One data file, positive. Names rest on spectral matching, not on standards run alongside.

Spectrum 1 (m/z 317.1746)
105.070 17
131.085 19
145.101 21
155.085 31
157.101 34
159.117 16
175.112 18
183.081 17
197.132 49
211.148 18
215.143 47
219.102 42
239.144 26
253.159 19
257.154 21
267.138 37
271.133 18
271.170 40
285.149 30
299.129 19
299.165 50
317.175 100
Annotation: Composition C19H25O4+; not identified further. Observed at 7.7 min.
Peaks:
105.070 C8H9+
131.085 C10H11+
145.101 C11H13+
155.085 C12H11+
157.101 C12H13+
159.117 C12H15+
175.112 C12H15O+
183.081 C13H11O+
197.132 C15H17+
211.148 C16H19+
215.143 C15H19O+
219.102 C13H15O3+
239.144 C17H19O+
253.159 C18H21O+
257.154 C17H21O2+
267.138 C18H19O2+
271.133 C17H19O3+
271.170 C18H23O2+
285.149 C18H21O3+
299.165 C19H23O3+
317.175 C19H25O4+ (precursor)

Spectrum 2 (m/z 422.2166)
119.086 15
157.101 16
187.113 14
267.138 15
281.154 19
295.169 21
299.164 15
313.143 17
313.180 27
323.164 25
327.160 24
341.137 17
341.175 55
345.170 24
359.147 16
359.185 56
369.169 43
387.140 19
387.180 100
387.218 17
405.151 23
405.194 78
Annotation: Ion C22H32NO7+, likely [M+NH4]+ of C22H28O7; structure open. Observed at 7.4 min.
Peaks:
119.086 C9H11+
157.101 C12H13+
187.113 C13H15O+
281.154 C19H21O2+
295.169 C20H23O2+
299.164 C19H23O3+
313.180 C20H25O3+
323.164 C21H23O3+
327.160 C20H23O4+
341.175 C21H25O4+
345.170 C20H25O5+
387.180 C22H27O6+

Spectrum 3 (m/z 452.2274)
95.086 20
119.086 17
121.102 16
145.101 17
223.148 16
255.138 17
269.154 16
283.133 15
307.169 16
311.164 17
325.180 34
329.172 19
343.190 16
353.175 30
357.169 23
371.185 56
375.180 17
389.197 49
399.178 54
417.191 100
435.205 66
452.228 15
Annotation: Ion C23H34NO8+, likely [M+NH4]+ of C23H30O8; structure open. Observed at 7.2 min.
Peaks:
95.086 C7H11+
119.086 C9H11+
121.102 C9H13+
145.101 C11H13+
223.148 C17H19+
255.138 C17H19O2+
269.154 C18H21O2+
325.180 C21H25O3+
353.175 C22H25O4+
389.197 C22H29O6+
417.191 C23H29O7+
452.228 C23H34NO8+ (precursor)

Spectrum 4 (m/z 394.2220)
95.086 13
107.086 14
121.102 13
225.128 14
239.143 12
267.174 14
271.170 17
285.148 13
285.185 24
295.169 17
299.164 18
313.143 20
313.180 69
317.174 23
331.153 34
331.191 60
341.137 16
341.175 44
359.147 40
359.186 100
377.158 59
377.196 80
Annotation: Ion C21H32NO6+, likely [M+NH4]+ of C21H28O6; structure open. Observed at 7.8 min.
Peaks:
95.086 C7H11+
107.086 C8H11+
121.102 C9H13+
267.174 C19H23O+
271.170 C18H23O2+
331.191 C20H27O4+
341.175 C21H25O4+
359.186 C21H27O5+
377.196 C21H29O6+

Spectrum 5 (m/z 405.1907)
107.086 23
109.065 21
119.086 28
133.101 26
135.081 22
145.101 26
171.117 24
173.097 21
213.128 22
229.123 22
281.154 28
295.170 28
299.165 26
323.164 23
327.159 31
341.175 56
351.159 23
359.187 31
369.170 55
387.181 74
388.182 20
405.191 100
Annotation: Composition C22H29O7+; not identified further. Observed at 7.1 min.
Peaks:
107.086 C8H11+
109.065 C7H9O+
119.086 C9H11+
133.101 C10H13+
135.081 C9H11O+
145.101 C11H13+
171.117 C13H15+
173.097 C12H13O+
213.128 C15H17O+
229.123 C15H17O2+
281.154 C19H21O2+
295.170 C20H23O2+
299.165 C19H23O3+
327.159 C20H23O4+
341.175 C21H25O4+
359.187 C21H27O5+
369.170 C22H25O5+
387.181 C22H27O6+
405.191 C22H29O7+ (precursor)

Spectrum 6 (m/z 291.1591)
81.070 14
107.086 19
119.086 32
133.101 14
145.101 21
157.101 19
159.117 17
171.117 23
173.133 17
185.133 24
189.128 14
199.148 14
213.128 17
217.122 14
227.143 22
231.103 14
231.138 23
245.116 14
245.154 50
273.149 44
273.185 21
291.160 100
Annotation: Composition C17H23O4+; not identified further. Observed at 8.0 min.
Peaks:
81.070 C6H9+
107.086 C8H11+
119.086 C9H11+
133.101 C10H13+
145.101 C11H13+
157.101 C12H13+
159.117 C12H15+
171.117 C13H15+
173.133 C13H17+
185.133 C14H17+
189.128 C13H17O+
213.128 C15H17O+
217.122 C14H17O2+
227.143 C16H19O+
231.103 C14H15O3+
231.138 C15H19O2+
245.154 C16H21O2+
273.149 C17H21O3+
291.160 C17H23O4+ (precursor)

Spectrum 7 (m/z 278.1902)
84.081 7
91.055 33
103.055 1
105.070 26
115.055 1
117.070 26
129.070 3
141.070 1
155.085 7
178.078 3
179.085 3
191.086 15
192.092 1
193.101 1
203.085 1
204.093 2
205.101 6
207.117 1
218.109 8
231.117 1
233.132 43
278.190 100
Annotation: Composition C20H24N+; not identified further. Class: Dibenzocycloheptenes. Observed at 7.6 min.
Peaks:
84.081 C5H10N+
91.055 C7H7+
105.070 C8H9+
117.070 C9H9+
129.070 C10H9+
155.085 C12H11+
179.085 C14H11+
191.086 C15H11+
205.101 C16H13+
218.109 C17H14+•
233.132 C18H17+
278.190 C20H24N+ (precursor)

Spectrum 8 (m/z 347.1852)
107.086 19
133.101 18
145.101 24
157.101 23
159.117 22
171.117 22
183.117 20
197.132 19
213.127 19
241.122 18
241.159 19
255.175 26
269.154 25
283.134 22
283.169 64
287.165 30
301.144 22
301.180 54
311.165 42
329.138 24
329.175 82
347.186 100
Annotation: Composition C20H27O5+; not identified further. Observed at 7.8 min.
Peaks:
107.086 C8H11+
133.101 C10H13+
145.101 C11H13+
157.101 C12H13+
159.117 C12H15+
171.117 C13H15+
183.117 C14H15+
213.127 C15H17O+
241.122 C16H17O2+
241.159 C17H21O+
255.175 C18H23O+
269.154 C18H21O2+
283.134 C18H19O3+
283.169 C19H23O2+
287.165 C18H23O3+
301.144 C18H21O4+
301.180 C19H25O3+
311.165 C20H23O3+
329.175 C20H25O4+
347.186 C20H27O5+ (precursor)

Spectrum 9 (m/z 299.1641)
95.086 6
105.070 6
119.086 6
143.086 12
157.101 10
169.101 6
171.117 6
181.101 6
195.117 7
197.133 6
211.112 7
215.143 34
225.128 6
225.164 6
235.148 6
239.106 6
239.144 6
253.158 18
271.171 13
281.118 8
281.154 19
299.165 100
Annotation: Composition C19H23O3+; not identified further. Observed at 7.9 min.
Peaks:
95.086 C7H11+
105.070 C8H9+
119.086 C9H11+
143.086 C11H11+
157.101 C12H13+
169.101 C13H13+
171.117 C13H15+
181.101 C14H13+
195.117 C15H15+
197.133 C15H17+
211.112 C15H15O+
215.143 C15H19O+
225.128 C16H17O+
225.164 C17H21+
235.148 C18H19+
239.144 C17H19O+
271.171 C18H23O2+
281.154 C19H21O2+
299.165 C19H23O3+ (precursor)

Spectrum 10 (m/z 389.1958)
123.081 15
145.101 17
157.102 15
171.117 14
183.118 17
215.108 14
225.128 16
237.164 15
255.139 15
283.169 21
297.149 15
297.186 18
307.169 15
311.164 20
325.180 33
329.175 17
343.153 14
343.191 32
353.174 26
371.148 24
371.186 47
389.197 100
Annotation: Composition C22H29O6+; not identified further. Observed at 7.4 min.
Peaks:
123.081 C8H11O+
145.101 C11H13+
157.102 C12H13+
171.117 C13H15+
183.118 C14H15+
215.108 C14H15O2+
225.128 C16H17O+
237.164 C18H21+
255.139 C17H19O2+
297.149 C19H21O3+
297.186 C20H25O2+
311.164 C20H23O3+
329.175 C20H25O4+
343.191 C21H27O4+
371.186 C22H27O5+
389.197 C22H29O6+ (precursor)

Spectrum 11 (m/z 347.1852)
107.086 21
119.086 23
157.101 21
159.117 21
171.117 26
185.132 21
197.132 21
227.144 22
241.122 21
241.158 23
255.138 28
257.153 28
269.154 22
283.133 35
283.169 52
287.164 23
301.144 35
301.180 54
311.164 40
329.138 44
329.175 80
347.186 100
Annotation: Composition C20H27O5+; not identified further. Observed at 7.1 min.
Peaks:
107.086 C8H11+
119.086 C9H11+
157.101 C12H13+
159.117 C12H15+
171.117 C13H15+
185.132 C14H17+
197.132 C15H17+
227.144 C16H19O+
241.122 C16H17O2+
269.154 C18H21O2+
283.133 C18H19O3+
283.169 C19H23O2+
287.164 C18H23O3+
301.144 C18H21O4+
329.175 C20H25O4+
347.186 C20H27O5+ (precursor)

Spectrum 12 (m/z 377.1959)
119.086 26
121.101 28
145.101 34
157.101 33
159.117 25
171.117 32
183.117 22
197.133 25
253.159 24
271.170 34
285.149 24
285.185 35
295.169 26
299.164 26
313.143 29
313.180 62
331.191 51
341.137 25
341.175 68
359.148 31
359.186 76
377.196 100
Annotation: Composition C21H29O6+; not identified further. Observed at 7.5 min.
Peaks:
119.086 C9H11+
121.101 C9H13+
145.101 C11H13+
157.101 C12H13+
159.117 C12H15+
171.117 C13H15+
183.117 C14H15+
197.133 C15H17+
253.159 C18H21O+
271.170 C18H23O2+
285.149 C18H21O3+
285.185 C19H25O2+
295.169 C20H23O2+
313.180 C20H25O3+
331.191 C20H27O4+
341.175 C21H25O4+
359.186 C21H27O5+
377.196 C21H29O6+ (precursor)

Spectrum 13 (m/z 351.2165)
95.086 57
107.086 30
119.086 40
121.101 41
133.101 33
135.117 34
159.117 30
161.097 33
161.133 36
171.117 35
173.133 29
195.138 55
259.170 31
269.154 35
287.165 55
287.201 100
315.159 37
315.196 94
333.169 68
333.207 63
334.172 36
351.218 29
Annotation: Composition C20H31O5+; not identified further. Observed at 8.2 min.
Peaks:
95.086 C7H11+
107.086 C8H11+
119.086 C9H11+
121.101 C9H13+
133.101 C10H13+
135.117 C10H15+
159.117 C12H15+
161.097 C11H13O+
161.133 C12H17+
171.117 C13H15+
173.133 C13H17+
195.138 C12H19O2+
259.170 C17H23O2+
269.154 C18H21O2+
287.165 C18H23O3+
287.201 C19H27O2+
315.196 C20H27O3+
333.207 C20H29O4+
351.218 C20H31O5+ (precursor)

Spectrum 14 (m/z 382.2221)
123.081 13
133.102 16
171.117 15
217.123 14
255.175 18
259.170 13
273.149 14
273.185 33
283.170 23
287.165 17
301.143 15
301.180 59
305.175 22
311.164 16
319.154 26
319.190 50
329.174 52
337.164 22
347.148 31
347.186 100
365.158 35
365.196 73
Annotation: Ion C20H32NO6+, likely [M+NH4]+ of C20H28O6; structure open. Observed at 8.1 min.
Peaks:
123.081 C8H11O+
133.102 C10H13+
171.117 C13H15+
217.123 C14H17O2+
255.175 C18H23O+
259.170 C17H23O2+
273.149 C17H21O3+
273.185 C18H25O2+
283.170 C19H23O2+
287.165 C18H23O3+
301.143 C18H21O4+
301.180 C19H25O3+
305.175 C18H25O4+
347.186 C20H27O5+
365.196 C20H29O6+

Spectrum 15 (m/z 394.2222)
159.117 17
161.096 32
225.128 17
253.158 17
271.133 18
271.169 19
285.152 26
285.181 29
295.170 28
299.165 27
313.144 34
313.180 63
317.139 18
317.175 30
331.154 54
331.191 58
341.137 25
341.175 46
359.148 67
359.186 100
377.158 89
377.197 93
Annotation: Ion C21H32NO6+, likely [M+NH4]+ of C21H28O6; structure open. Observed at 7.5 min.
Peaks:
159.117 C12H15+
161.096 C11H13O+
271.169 C18H23O2+
295.170 C20H23O2+
299.165 C19H23O3+
313.144 C19H21O4+
313.180 C20H25O3+
317.139 C18H21O5+
317.175 C19H25O4+
331.191 C20H27O4+
341.175 C21H25O4+
359.186 C21H27O5+
377.197 C21H29O6+

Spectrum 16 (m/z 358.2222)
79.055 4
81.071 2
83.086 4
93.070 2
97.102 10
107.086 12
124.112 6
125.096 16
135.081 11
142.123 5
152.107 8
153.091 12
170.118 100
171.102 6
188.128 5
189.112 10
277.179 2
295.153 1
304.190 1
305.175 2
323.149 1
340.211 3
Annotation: Ion C18H32NO6+, likely [M+H]+ of C18H31NO6; structure open. Observed at 7.4 min.
Peaks:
79.055 C6H7+
83.086 C6H11+
97.102 C7H13+
107.086 C8H11+
124.112 C8H14N+
125.096 C8H13O+
135.081 C9H11O+
142.123 C8H16NO+
152.107 C9H14NO+
153.091 C9H13O2+
170.118 C9H16NO2+
171.102 C9H15O3+
188.128 C9H18NO3+
189.112 C9H17O4+

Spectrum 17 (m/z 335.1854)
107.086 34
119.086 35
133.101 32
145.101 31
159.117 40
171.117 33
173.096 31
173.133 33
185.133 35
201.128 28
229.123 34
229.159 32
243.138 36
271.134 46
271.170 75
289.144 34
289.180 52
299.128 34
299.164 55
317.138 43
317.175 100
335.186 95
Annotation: Composition C19H27O5+; not identified further. Observed at 7.6 min.
Peaks:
107.086 C8H11+
119.086 C9H11+
133.101 C10H13+
145.101 C11H13+
159.117 C12H15+
171.117 C13H15+
173.096 C12H13O+
173.133 C13H17+
185.133 C14H17+
201.128 C14H17O+
229.123 C15H17O2+
229.159 C16H21O+
271.134 C17H19O3+
271.170 C18H23O2+
289.144 C17H21O4+
289.180 C18H25O3+
299.164 C19H23O3+
317.175 C19H25O4+
335.186 C19H27O5+ (precursor)

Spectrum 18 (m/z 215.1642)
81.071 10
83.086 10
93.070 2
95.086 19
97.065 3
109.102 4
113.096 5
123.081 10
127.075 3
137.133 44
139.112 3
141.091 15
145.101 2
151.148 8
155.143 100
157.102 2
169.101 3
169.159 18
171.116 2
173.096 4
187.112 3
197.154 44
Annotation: Ion C12H23O3+, likely [M+H]+ of C12H22O3; structure open. Observed at 7.8 min.
Peaks:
81.071 C6H9+
83.086 C6H11+
95.086 C7H11+
109.102 C8H13+
113.096 C7H13O+
137.133 C10H17+
141.091 C8H13O2+
151.148 C11H19+
155.143 C10H19O+
169.159 C11H21O+
197.154 C12H21O2+

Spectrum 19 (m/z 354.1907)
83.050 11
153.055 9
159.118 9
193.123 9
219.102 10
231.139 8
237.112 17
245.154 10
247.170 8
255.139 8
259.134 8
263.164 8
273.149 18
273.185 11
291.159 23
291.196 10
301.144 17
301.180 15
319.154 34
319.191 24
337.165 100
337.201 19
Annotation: Ion C18H28NO6+, likely [M+NH4]+ of C18H24O6; structure open. Observed at 8.1 min.
Peaks:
83.050 C5H7O+
153.055 C8H9O3+
159.118 C12H15+
193.123 C12H17O2+
219.102 C13H15O3+
231.139 C15H19O2+
245.154 C16H21O2+
247.170 C16H23O2+
255.139 C17H19O2+
259.134 C16H19O3+
263.164 C16H23O3+
273.149 C17H21O3+
291.159 C17H23O4+
301.144 C18H21O4+
319.154 C18H23O5+
337.165 C18H25O6+

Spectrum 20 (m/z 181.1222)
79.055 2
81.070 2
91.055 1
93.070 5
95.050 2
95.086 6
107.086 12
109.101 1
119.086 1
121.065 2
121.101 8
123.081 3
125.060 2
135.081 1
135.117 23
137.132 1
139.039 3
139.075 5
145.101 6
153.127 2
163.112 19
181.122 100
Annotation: Putatively Dihydroactinidiolide (C11H16O2, [M+H]+): CC1(C)CCCC2(C)OC(=O)C=C12. Class: Benzofurans. Observed at 7.8 min.
Peaks:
79.055 C6H7+
81.070 C6H9+
91.055 C7H7+
93.070 C7H9+
95.086 C7H11+
107.086 C8H11+
109.101 C8H13+
119.086 C9H11+
121.065 C8H9O+
121.101 C9H13+
123.081 C8H11O+
125.060 C7H9O2+
135.117 C10H15+
137.132 C10H17+
139.075 C8H11O2+
145.101 C11H13+
153.127 C10H17O+
163.112 C11H15O+
181.122 C11H17O2+ (precursor)

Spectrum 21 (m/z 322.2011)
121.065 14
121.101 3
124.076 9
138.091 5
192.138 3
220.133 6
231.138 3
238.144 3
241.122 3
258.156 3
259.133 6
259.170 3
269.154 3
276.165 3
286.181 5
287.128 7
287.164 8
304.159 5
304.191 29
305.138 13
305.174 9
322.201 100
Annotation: Composition C18H28NO4+; not identified further. Observed at 7.1 min.
Peaks:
121.065 C8H9O+
121.101 C9H13+
124.076 C7H10NO+
138.091 C8H12NO+
220.133 C13H18NO2+
231.138 C15H19O2+
238.144 C13H20NO3+
259.133 C16H19O3+
259.170 C17H23O2+
269.154 C18H21O2+
286.181 C18H24NO2+
304.191 C18H26NO3+
322.201 C18H28NO4+ (precursor)

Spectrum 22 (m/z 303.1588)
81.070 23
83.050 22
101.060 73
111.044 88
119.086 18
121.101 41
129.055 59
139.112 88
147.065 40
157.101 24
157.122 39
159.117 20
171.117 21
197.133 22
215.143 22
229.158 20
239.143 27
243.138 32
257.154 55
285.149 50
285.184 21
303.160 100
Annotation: Composition C18H23O4+; not identified further. Observed at 7.8 min.
Peaks:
81.070 C6H9+
83.050 C5H7O+
101.060 C5H9O2+
111.044 C6H7O2+
119.086 C9H11+
121.101 C9H13+
129.055 C6H9O3+
139.112 C9H15O+
147.065 C6H11O4+
157.101 C12H13+
157.122 C9H17O2+
159.117 C12H15+
171.117 C13H15+
197.133 C15H17+
239.143 C17H19O+
243.138 C16H19O2+
257.154 C17H21O2+
285.149 C18H21O3+
303.160 C18H23O4+ (precursor)

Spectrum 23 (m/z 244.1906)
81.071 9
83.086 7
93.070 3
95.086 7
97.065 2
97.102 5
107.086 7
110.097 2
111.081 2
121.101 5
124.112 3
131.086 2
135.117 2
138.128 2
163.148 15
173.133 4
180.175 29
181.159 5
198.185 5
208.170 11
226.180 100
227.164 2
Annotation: Ion C13H26NO3+, likely [M+H]+ of C13H25NO3; structure open. Class: Fatty Acyls. Observed at 7.4 min.
Peaks:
81.071 C6H9+
83.086 C6H11+
95.086 C7H11+
97.102 C7H13+
107.086 C8H11+
121.101 C9H13+
163.148 C12H19+
173.133 C13H17+
180.175 C12H22N+
181.159 C12H21O+
198.185 C12H24NO+
208.170 C13H22NO+
226.180 C13H24NO2+
Ranked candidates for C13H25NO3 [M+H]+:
13-amino-13-oxotridecanoic acid, NC(=O)CCCCCCCCCCCC(=O)O (in silico) (21%)
other (79%)

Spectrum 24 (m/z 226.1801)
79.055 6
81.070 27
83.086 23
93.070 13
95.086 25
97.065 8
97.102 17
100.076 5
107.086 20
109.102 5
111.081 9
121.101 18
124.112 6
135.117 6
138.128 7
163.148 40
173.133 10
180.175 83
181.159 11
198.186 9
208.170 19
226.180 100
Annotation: Composition C13H24NO2+; not identified further. Observed at 7.4 min.
Peaks:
79.055 C6H7+
81.070 C6H9+
83.086 C6H11+
93.070 C7H9+
95.086 C7H11+
97.065 C6H9O+
97.102 C7H13+
100.076 C5H10NO+
107.086 C8H11+
109.102 C8H13+
111.081 C7H11O+
121.101 C9H13+
124.112 C8H14N+
135.117 C10H15+
138.128 C9H16N+
163.148 C12H19+
173.133 C13H17+
180.175 C12H22N+
181.159 C12H21O+
198.186 C12H24NO+
208.170 C13H22NO+
226.180 C13H24NO2+ (precursor)
Ranked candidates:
13-amino-13-oxotridecanoic acid, NC(=O)CCCCCCCCCCCC(=O)O as [M+H-H2O]+ (in silico) (9%)
azacyclotetradecane-2,14-dione, O=C1CCCCCCCCCCCC(=O)N1 as [M+H]+ (3%)
12-(methylamino)-12-oxododecanoic acid, CNC(=O)CCCCCCCCCCC(=O)O as [M+H-H2O]+ (3%)
other (85%)

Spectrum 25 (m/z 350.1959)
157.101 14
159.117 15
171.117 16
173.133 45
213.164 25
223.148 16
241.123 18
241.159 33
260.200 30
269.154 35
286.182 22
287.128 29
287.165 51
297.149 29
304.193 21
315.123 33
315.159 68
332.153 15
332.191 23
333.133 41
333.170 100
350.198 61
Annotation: Composition C19H28NO5+; not identified further. Observed at 7.0 min.
Peaks:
157.101 C12H13+
159.117 C12H15+
171.117 C13H15+
173.133 C13H17+
213.164 C16H21+
223.148 C17H19+
241.123 C16H17O2+
241.159 C17H21O+
269.154 C18H21O2+
287.128 C17H19O4+
287.165 C18H23O3+
297.149 C19H21O3+
304.193 C18H26NO3+
315.159 C19H23O4+
333.170 C19H25O5+
350.198 C19H28NO5+ (precursor)

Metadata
Source given for the study: environmental samples
MS platform: Q Exactive
Study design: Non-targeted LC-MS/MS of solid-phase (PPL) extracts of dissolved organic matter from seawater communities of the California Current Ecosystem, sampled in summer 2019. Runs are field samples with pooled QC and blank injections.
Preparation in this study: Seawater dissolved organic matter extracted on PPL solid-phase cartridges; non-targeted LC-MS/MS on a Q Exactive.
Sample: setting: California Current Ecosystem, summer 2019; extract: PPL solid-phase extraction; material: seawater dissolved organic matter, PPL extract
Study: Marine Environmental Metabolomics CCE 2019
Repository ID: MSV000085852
